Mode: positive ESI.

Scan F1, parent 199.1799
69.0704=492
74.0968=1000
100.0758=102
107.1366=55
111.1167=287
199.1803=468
Likely formula C11H22N2O ([M+H]+, ion C11H23N2O+). Class: Carboxylic acids and derivatives. RT 817 s.
Assigned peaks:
69.0704 = C5H9+
74.0968 = C4H12N+
100.0758 = C5H10NO+ loss of C6H13N
111.1167 = C8H15+ loss of C3H8N2O
199.1803 = precursor

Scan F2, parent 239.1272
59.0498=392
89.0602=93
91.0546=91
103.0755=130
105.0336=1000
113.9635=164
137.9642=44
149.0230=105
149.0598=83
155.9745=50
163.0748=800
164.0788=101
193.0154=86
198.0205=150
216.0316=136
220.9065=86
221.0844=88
Likely formula C13H18O4 ([M+H]+, ion C13H19O4+). RT 874 s.
Candidates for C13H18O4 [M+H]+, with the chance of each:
2-[2-(2-methoxyethoxy)ethoxy]-1-phenylethanone, COCCOCCOCC(=O)c1ccccc1, p=0.14
1-(2-hydroxypropoxy)propan-2-yl benzoate, CC(O)COCC(C)OC(=O)c1ccccc1, p=0.09
none of these, p=0.77
Assigned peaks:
59.0498 = C3H7O+
89.0602 = C4H9O2+
91.0546 = C7H7+
103.0755 = C5H11O2+
105.0336 = C7H5O+
149.0598 = C9H9O2+ loss of C4H10O2
163.0748 = C10H11O2+ loss of C3H8O2

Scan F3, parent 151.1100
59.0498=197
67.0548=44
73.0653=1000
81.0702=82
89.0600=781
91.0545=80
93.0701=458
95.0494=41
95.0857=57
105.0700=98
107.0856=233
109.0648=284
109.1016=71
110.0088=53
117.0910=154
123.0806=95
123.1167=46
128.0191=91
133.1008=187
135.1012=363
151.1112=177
The ion is C10H15O+. RT 890 s.
Assigned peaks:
59.0498 = C3H7O+ loss of C7H8
67.0548 = C5H7+ loss of C5H8O
73.0653 = C4H9O+ loss of C6H6
81.0702 = C6H9+ loss of C4H6O
91.0545 = C7H7+ loss of C3H8O
93.0701 = C7H9+ loss of C3H6O
95.0494 = C6H7O+ loss of C4H8
95.0857 = C7H11+ loss of C3H4O
105.0700 = C8H9+ loss of C2H6O
107.0856 = C8H11+ loss of C2H4O
109.0648 = C7H9O+ loss of C3H6
109.1016 = C8H13+ loss of C2H2O
123.0806 = C8H11O+ loss of C2H4
123.1167 = C9H15+ loss of CO
133.1008 = C10H13+ loss of H2O
151.1112 = precursor

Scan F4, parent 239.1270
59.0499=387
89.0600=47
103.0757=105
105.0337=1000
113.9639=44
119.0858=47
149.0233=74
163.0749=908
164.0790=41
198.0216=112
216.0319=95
Likely formula C13H18O4 ([M+H]+, ion C13H19O4+). RT 895 s.
Candidates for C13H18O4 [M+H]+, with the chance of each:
2-[2-(2-methoxyethoxy)ethoxy]-1-phenylethanone, COCCOCCOCC(=O)c1ccccc1, p=0.14
1-(2-hydroxypropoxy)propan-2-yl benzoate, CC(O)COCC(C)OC(=O)c1ccccc1, p=0.09
none of these, p=0.77
Assigned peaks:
59.0499 = C3H7O+
89.0600 = C4H9O2+
103.0757 = C5H11O2+
105.0337 = C7H5O+
119.0858 = C9H11+
163.0749 = C10H11O2+ loss of C3H8O2

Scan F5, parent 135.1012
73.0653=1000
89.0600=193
The ion is C6H15O3+. RT 866 s.
Assigned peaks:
73.0653 = C4H9O+ loss of C2H6O2
89.0600 = C4H9O2+ loss of C2H6O

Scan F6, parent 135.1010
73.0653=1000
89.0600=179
The ion is C6H15O3+. RT 877 s.
Assigned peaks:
73.0653 = C4H9O+ loss of C2H6O2
89.0600 = C4H9O2+ loss of C2H6O

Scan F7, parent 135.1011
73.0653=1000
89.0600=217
The ion is C6H15O3+. Class: Organooxygen compounds. RT 834 s.
Assigned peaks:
73.0653 = C4H9O+ loss of C2H6O2
89.0600 = C4H9O2+ loss of C2H6O

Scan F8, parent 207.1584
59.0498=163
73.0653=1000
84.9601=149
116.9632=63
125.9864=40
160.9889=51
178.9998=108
Likely formula C10H22O4 ([M+H]+, ion C10H23O4+). RT 888 s.
Candidates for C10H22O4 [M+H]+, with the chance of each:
COCC(C)OCC(C)OCC(C)O, p=0.44
2-[2-(2-methoxypropoxy)propoxy]propan-1-ol, COC(C)COC(C)COC(C)CO, p=0.04
none of these, p=0.52
Assigned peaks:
59.0498 = C3H7O+
73.0653 = C4H9O+

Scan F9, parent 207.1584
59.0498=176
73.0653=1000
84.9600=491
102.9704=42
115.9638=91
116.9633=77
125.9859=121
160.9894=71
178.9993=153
Likely formula C10H22O4 ([M+H]+, ion C10H23O4+). Class: Organooxygen compounds. RT 864 s.
Candidates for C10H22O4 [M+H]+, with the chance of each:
COCC(C)OCC(C)OCC(C)O, p=0.29
2-[2-(2-methoxypropoxy)propoxy]propan-1-ol, COC(C)COC(C)COC(C)CO, p=0.11
2-[1-(1-methoxypropan-2-yloxy)propan-2-yloxy]propan-1-ol, COCC(C)OCC(C)OC(C)CO, p=0.04
1-[1-(2-methoxypropoxy)propan-2-yloxy]propan-2-ol, COC(C)COCC(C)OCC(C)O, p=0.04
none of these, p=0.52
Assigned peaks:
59.0498 = C3H7O+
73.0653 = C4H9O+

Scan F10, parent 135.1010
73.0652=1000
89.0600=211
The ion is C6H15O3+. RT 898 s.
Assigned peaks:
73.0652 = C4H9O+ loss of C2H6O2
89.0600 = C4H9O2+ loss of C2H6O

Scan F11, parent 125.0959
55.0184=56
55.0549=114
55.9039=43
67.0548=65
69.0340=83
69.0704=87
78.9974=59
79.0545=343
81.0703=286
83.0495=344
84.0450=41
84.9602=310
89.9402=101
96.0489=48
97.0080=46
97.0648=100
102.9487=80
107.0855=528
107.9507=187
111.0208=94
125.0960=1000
The ion is C8H13O+. RT 897 s.
Assigned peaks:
55.0184 = C3H3O+ loss of C5H10
55.0549 = C4H7+ loss of C4H6O
67.0548 = C5H7+ loss of C3H6O
69.0340 = C4H5O+ loss of C4H8
69.0704 = C5H9+ loss of C3H4O
79.0545 = C6H7+ loss of C2H6O
81.0703 = C6H9+ loss of C2H4O
83.0495 = C5H7O+ loss of C3H6
97.0648 = C6H9O+ loss of C2H4
107.0855 = C8H11+ loss of H2O
125.0960 = precursor

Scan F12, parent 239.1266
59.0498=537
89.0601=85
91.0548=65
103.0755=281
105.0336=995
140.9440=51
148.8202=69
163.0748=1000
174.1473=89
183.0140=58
Likely formula C13H18O4 ([M+H]+, ion C13H19O4+). RT 838 s.
Candidates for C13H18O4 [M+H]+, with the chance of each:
2-[2-(2-methoxyethoxy)ethoxy]-1-phenylethanone, COCCOCCOCC(=O)c1ccccc1, p=0.14
1-(2-hydroxypropoxy)propan-2-yl benzoate, CC(O)COCC(C)OC(=O)c1ccccc1, p=0.09
none of these, p=0.77
Assigned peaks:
59.0498 = C3H7O+
89.0601 = C4H9O2+
91.0548 = C7H7+
103.0755 = C5H11O2+
105.0336 = C7H5O+
163.0748 = C10H11O2+ loss of C3H8O2

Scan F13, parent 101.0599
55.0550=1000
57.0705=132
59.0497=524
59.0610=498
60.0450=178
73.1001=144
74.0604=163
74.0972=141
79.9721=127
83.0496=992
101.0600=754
The ion is C5H9O2+. May be an in-source fragment. RT 886 s.
Assigned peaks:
55.0550 = C4H7+ loss of CH2O2
57.0705 = C4H9+ loss of CO2
59.0497 = C3H7O+ loss of C2H2O
83.0496 = C5H7O+ loss of H2O
101.0600 = precursor

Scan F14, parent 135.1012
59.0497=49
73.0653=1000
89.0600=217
The ion is C6H15O3+. RT 887 s.
Assigned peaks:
59.0497 = C3H7O+ loss of C3H8O2
73.0653 = C4H9O+ loss of C2H6O2
89.0600 = C4H9O2+ loss of C2H6O

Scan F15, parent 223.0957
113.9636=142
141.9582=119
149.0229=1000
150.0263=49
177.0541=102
Diethyl phthalate, CCOC(=O)c1ccccc1C(=O)OCC; C12H14O4, [M+H]+. No standard was run. RT 869 s.
Candidates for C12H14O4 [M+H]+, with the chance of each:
Diethyl phthalate, CCOC(=O)c1ccccc1C(=O)OCC, p=0.94
none of these, p=0.06
Assigned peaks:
149.0229 = C8H5O3+ loss of C4H10O
177.0541 = C10H9O3+ loss of C2H6O

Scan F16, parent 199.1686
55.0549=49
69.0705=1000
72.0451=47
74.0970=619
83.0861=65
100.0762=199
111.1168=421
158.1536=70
Likely formula C12H22O2 ([M+H]+, ion C12H23O2+). RT 836 s.
Assigned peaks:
55.0549 = C4H7+
69.0705 = C5H9+
83.0861 = C6H11+
111.1168 = C8H15+ loss of C4H8O2

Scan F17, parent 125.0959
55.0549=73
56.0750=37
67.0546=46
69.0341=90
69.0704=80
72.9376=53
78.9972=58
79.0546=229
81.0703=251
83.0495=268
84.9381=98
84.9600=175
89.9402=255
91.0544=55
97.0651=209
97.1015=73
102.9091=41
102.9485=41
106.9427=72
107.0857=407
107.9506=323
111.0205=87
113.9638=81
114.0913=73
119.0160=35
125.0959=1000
The ion is C8H13O+. RT 886 s.
Assigned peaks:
55.0549 = C4H7+ loss of C4H6O
67.0546 = C5H7+ loss of C3H6O
69.0341 = C4H5O+ loss of C4H8
69.0704 = C5H9+ loss of C3H4O
79.0546 = C6H7+ loss of C2H6O
81.0703 = C6H9+ loss of C2H4O
83.0495 = C5H7O+ loss of C3H6
91.0544 = C7H7+ loss of CH6O
97.0651 = C6H9O+ loss of C2H4
97.1015 = C7H13+ loss of CO
107.0857 = C8H11+ loss of H2O
125.0959 = precursor

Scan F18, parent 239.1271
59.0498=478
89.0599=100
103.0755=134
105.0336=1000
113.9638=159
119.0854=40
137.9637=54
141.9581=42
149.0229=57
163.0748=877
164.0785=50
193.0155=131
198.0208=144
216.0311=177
Likely formula C13H18O4 ([M+H]+, ion C13H19O4+). RT 863 s.
Candidates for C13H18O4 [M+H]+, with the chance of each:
2-[2-(2-methoxyethoxy)ethoxy]-1-phenylethanone, COCCOCCOCC(=O)c1ccccc1, p=0.14
1-(2-hydroxypropoxy)propan-2-yl benzoate, CC(O)COCC(C)OC(=O)c1ccccc1, p=0.09
none of these, p=0.77
Assigned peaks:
59.0498 = C3H7O+
89.0599 = C4H9O2+
103.0755 = C5H11O2+
105.0336 = C7H5O+
119.0854 = C9H11+
163.0748 = C10H11O2+ loss of C3H8O2

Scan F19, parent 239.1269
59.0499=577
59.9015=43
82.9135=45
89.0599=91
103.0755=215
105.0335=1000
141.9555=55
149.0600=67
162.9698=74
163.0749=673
Likely formula C13H18O4 ([M+H]+, ion C13H19O4+). RT 852 s.
Candidates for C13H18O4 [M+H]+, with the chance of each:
2-[2-(2-methoxyethoxy)ethoxy]-1-phenylethanone, COCCOCCOCC(=O)c1ccccc1, p=0.14
1-(2-hydroxypropoxy)propan-2-yl benzoate, CC(O)COCC(C)OC(=O)c1ccccc1, p=0.09
none of these, p=0.77
Assigned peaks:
59.0499 = C3H7O+
89.0599 = C4H9O2+
103.0755 = C5H11O2+
105.0335 = C7H5O+
149.0600 = C9H9O2+ loss of C4H10O2
163.0749 = C10H11O2+ loss of C3H8O2

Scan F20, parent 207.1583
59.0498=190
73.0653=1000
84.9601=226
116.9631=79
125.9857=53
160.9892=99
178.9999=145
Likely formula C10H22O4 ([M+H]+, ion C10H23O4+). RT 875 s.
Candidates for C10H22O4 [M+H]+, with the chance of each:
COCC(C)OCC(C)OCC(C)O, p=0.19
2-[2-(2-methoxypropoxy)propoxy]propan-1-ol, COC(C)COC(C)COC(C)CO, p=0.04
1-[2-(2-methoxypropoxy)propoxy]propan-2-ol, COC(C)COC(C)COCC(C)O, p=0.03
none of these, p=0.74
Assigned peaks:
59.0498 = C3H7O+
73.0653 = C4H9O+

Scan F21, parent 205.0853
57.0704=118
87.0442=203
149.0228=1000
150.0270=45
The ion is C12H13O3+. RT 835 s.
Assigned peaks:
57.0704 = C4H9+
87.0442 = C4H7O2+
149.0228 = C8H5O3+ loss of C4H8

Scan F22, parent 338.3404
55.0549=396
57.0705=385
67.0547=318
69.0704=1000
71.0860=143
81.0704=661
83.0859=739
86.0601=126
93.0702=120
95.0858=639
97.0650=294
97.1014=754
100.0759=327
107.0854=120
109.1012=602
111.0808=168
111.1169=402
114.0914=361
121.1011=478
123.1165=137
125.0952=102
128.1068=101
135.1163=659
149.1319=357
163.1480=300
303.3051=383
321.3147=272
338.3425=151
FA 22:1 amide, C22H43NO, [M+H]+ (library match). RT 845 s.
Assigned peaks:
55.0549 = C4H7+
57.0705 = C4H9+
67.0547 = C5H7+
69.0704 = C5H9+
71.0860 = C5H11+
81.0704 = C6H9+
83.0859 = C6H11+
86.0601 = C4H8NO+
93.0702 = C7H9+
95.0858 = C7H11+
97.0650 = C6H9O+
97.1014 = C7H13+
100.0759 = C5H10NO+
107.0854 = C8H11+
109.1012 = C8H13+
111.0808 = C7H11O+
111.1169 = C8H15+
114.0914 = C6H12NO+
121.1011 = C9H13+
123.1165 = C9H15+
125.0952 = C8H13O+
128.1068 = C7H14NO+
135.1163 = C10H15+
149.1319 = C11H17+
163.1480 = C12H19+
303.3051 = C22H39+ loss of H2O + NH3
321.3147 = C22H41O+ loss of NH3
338.3425 = precursor

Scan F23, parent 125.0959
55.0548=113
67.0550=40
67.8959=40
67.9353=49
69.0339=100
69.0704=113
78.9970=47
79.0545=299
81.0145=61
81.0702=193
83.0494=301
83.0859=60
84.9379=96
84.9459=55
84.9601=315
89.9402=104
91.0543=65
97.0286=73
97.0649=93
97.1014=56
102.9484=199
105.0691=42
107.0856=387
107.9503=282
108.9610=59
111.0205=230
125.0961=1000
The ion is C8H13O+. RT 876 s.
Candidates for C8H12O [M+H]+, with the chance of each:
2,3-Dimethyl-2-cyclohexen-1-one, CC1=C(C)C(=O)CCC1, p=0.05
3-methylcyclohept-2-en-1-one, CC1=CC(=O)CCCC1, p=0.04
4,5,5-trimethylcyclopent-2-en-1-one, CC1C=CC(=O)C1(C)C, p=0.04
none of these, p=0.87
Assigned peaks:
55.0548 = C4H7+ loss of C4H6O
67.0550 = C5H7+ loss of C3H6O
69.0339 = C4H5O+ loss of C4H8
69.0704 = C5H9+ loss of C3H4O
79.0545 = C6H7+ loss of C2H6O
81.0702 = C6H9+ loss of C2H4O
83.0494 = C5H7O+ loss of C3H6
83.0859 = C6H11+ loss of C2H2O
91.0543 = C7H7+ loss of CH6O
97.0649 = C6H9O+ loss of C2H4
97.1014 = C7H13+ loss of CO
107.0856 = C8H11+ loss of H2O
125.0961 = precursor

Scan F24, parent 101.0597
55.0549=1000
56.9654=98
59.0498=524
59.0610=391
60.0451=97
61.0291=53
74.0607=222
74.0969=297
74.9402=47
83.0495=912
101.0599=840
The ion is C5H9O2+. May be an in-source fragment. RT 896 s.
Assigned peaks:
55.0549 = C4H7+ loss of CH2O2
59.0498 = C3H7O+ loss of C2H2O
61.0291 = C2H5O2+ loss of C3H4
83.0495 = C5H7O+ loss of H2O
101.0599 = precursor

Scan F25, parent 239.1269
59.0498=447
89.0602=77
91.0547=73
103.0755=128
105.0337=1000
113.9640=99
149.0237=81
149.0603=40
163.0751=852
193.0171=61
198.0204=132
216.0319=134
Likely formula C13H18O4 ([M+H]+, ion C13H19O4+). RT 884 s.
Candidates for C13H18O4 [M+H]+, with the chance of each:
2-[2-(2-methoxyethoxy)ethoxy]-1-phenylethanone, COCCOCCOCC(=O)c1ccccc1, p=0.14
1-(2-hydroxypropoxy)propan-2-yl benzoate, CC(O)COCC(C)OC(=O)c1ccccc1, p=0.09
none of these, p=0.77
Assigned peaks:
59.0498 = C3H7O+
89.0602 = C4H9O2+
91.0547 = C7H7+
103.0755 = C5H11O2+
105.0337 = C7H5O+
149.0603 = C9H9O2+ loss of C4H10O2
163.0751 = C10H11O2+ loss of C3H8O2

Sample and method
Listed for the study as a whole: Bacteria, Fungi
Mass spectrometer: Q Exactive Plus
Run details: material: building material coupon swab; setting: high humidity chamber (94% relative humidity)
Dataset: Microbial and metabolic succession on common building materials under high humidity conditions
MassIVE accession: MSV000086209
